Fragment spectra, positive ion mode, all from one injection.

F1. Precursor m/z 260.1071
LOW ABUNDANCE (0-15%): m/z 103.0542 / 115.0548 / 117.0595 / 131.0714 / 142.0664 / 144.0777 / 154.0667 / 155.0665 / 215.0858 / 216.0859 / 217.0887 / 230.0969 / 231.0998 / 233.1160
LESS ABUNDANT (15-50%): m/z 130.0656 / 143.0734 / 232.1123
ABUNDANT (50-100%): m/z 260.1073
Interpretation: Composition C18H14NO+; not identified further. RT 401 s.
Peaks:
m/z 103.0542 C8H7+ (C10H7NO lost)
m/z 115.0548 C9H7+ (C9H7NO lost)
m/z 130.0656 C9H8N+ (C9H6O lost)
m/z 142.0664 C10H8N+ (C8H6O lost)
m/z 143.0734 C10H9N+•
m/z 154.0667 C11H8N+ (C7H6O lost)
m/z 230.0969 C17H12N+ (CH2O lost)
m/z 232.1123 C17H14N+ (CO lost)
m/z 260.1073 precursor

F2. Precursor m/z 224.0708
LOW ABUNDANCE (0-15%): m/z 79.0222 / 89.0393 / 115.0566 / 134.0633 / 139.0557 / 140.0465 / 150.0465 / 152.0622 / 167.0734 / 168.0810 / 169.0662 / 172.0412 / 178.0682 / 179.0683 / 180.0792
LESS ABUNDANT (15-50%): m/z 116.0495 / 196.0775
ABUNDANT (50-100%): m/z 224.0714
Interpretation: Composition C14H10NO2+; not identified further. RT 400 s.
Peaks:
m/z 89.0393 C7H5+ (C7H5NO2 lost)
m/z 116.0495 C8H6N+ (C6H4O2 lost)
m/z 139.0557 C11H7+ (C3H3NO2 lost)
m/z 152.0622 C12H8+•
m/z 167.0734 C12H9N+•
m/z 168.0810 C12H10N+ (C2O2 lost)
m/z 169.0662 C12H9O+ (C2HNO lost)
m/z 196.0775 C13H10NO+ (CO lost)
m/z 224.0714 precursor

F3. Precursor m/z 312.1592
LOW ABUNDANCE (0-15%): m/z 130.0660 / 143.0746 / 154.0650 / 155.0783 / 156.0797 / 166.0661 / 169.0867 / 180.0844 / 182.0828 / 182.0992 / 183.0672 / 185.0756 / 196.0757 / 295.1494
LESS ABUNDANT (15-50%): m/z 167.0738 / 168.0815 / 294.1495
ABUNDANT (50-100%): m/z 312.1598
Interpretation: Composition C19H22NO3+; not identified further. RT 395 s.
Peaks:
m/z 130.0660 C9H8N+ (C10H14O3 lost)
m/z 154.0650 C11H8N+ (C8H14O3 lost)
m/z 166.0661 C12H8N+ (C7H14O3 lost)
m/z 167.0738 C12H9N+•
m/z 168.0815 C12H10N+ (C7H12O3 lost)
m/z 182.0828 C9H12NO3+ (C10H10 lost)
m/z 196.0757 C13H10NO+ (C6H12O2 lost)
m/z 294.1495 C19H20NO2+ (H2O lost)
m/z 312.1598 precursor

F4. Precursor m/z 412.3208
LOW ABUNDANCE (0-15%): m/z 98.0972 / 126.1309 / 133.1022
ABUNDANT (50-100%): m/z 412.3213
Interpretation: Composition C27H42NO2+; not identified further. RT 406 s.
Peaks:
m/z 98.0972 C6H12N+
m/z 133.1022 C10H13+
m/z 412.3213 precursor

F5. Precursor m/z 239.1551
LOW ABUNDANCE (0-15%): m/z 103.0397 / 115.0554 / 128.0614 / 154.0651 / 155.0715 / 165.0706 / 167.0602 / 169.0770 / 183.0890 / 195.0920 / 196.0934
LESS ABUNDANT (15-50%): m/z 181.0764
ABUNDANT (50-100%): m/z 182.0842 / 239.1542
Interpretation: Composition C16H19N2+; not identified further. RT 407 s.
Peaks:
m/z 154.0651 C11H8N+ (C5H11N lost)
m/z 181.0764 C12H9N2+ (C4H10 lost)
m/z 182.0842 C12H10N2+•
m/z 195.0920 C13H11N2+ (C3H8 lost)
m/z 239.1542 precursor

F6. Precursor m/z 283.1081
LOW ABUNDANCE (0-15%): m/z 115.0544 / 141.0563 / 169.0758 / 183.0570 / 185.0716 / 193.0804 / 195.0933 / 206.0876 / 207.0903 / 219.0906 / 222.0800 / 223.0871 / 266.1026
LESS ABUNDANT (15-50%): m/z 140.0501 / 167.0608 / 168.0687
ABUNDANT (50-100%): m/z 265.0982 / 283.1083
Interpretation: Likely formula C16H14N2O3 ([M+H]+, ion C16H15N2O3+). RT 416 s.
Peaks:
m/z 115.0544 C9H7+ (C7H8N2O3 lost)
m/z 140.0501 C10H6N+ (C6H9NO3 lost)
m/z 167.0608 C11H7N2+ (C5H8O3 lost)
m/z 168.0687 C11H8N2+•
m/z 169.0758 C11H9N2+ (C5H6O3 lost)
m/z 183.0570 C11H7N2O+ (C5H8O2 lost)
m/z 185.0716 C11H9N2O+ (C5H6O2 lost)
m/z 195.0933 C13H11N2+ (C3H4O3 lost)
m/z 222.0800 C14H10N2O+•
m/z 223.0871 C14H11N2O+ (C2H4O2 lost)
m/z 265.0982 C16H13N2O2+ (H2O lost)
m/z 283.1083 precursor

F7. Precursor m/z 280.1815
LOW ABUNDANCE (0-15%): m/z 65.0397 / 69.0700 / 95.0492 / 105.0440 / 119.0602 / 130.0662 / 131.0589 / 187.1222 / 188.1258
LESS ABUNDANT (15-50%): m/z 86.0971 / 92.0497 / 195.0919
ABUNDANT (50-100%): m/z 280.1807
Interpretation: Likely formula C18H21N3 ([M+H]+, ion C18H22N3+). RT 409 s.
Peaks:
m/z 65.0397 C5H5+
m/z 69.0700 C5H9+
m/z 86.0971 C5H12N+ (C13H10N2 lost)
m/z 92.0497 C6H6N+ (C12H16N2 lost)
m/z 130.0662 C9H8N+ (C9H14N2 lost)
m/z 195.0919 C13H11N2+ (C5H11N lost)
m/z 280.1807 precursor
Chance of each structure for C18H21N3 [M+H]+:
0.44 N,N'-diphenylpiperidine-1-carboximidamide, c1ccc(N=C(Nc2ccccc2)N2CCCCC2)cc1
0.56 other

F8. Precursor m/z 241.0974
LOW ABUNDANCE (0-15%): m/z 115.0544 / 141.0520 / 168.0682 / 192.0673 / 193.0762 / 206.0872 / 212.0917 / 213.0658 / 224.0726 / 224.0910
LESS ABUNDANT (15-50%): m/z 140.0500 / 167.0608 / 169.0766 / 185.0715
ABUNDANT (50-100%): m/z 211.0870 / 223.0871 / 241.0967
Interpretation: Likely formula C14H12N2O2 ([M+H]+, ion C14H13N2O2+). RT 402 s.
Peaks:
m/z 115.0544 C9H7+ (C5H6N2O2 lost)
m/z 140.0500 C10H6N+ (C4H7NO2 lost)
m/z 167.0608 C11H7N2+ (C3H6O2 lost)
m/z 169.0766 C11H9N2+ (C3H4O2 lost)
m/z 185.0715 C11H9N2O+ (C3H4O lost)
m/z 193.0762 C13H9N2+ (CH4O2 lost)
m/z 211.0870 C13H11N2O+ (CH2O lost)
m/z 213.0658 C12H9N2O2+ (C2H4 lost)
m/z 223.0871 C14H11N2O+ (H2O lost)
m/z 241.0967 precursor
Chance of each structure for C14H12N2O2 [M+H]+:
0.19 3-hydroxy-1-(9H-pyrido[3,4-b]indol-1-yl)propan-1-one, O=C(CCO)c1nccc2c1[nH]c1ccccc12 (in silico)
0.81 other

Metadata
MS platform: ESI-qQTOF Impact II
Preparation in this study: Ethyl acetate extraction of 100 ml cultures, resuspended in DMSO; UPLC BEH C18 with water/acetonitrile gradient, Bruker Impact II qTOF, positive mode, data-dependent MS/MS.
Run details: extract: ethyl acetate crude extract; method: positive mode LC-MS/MS; run type: medium control; medium: A1 medium
Title: Streptomyces sp. BRA-346 HeterologousExpression
Keywords: Marine Bacteria, Heterologous Expression, Epoxyketone peptides, Proteasome inhibitors, Metabolomics, NP3_MS_Workflow
Accession: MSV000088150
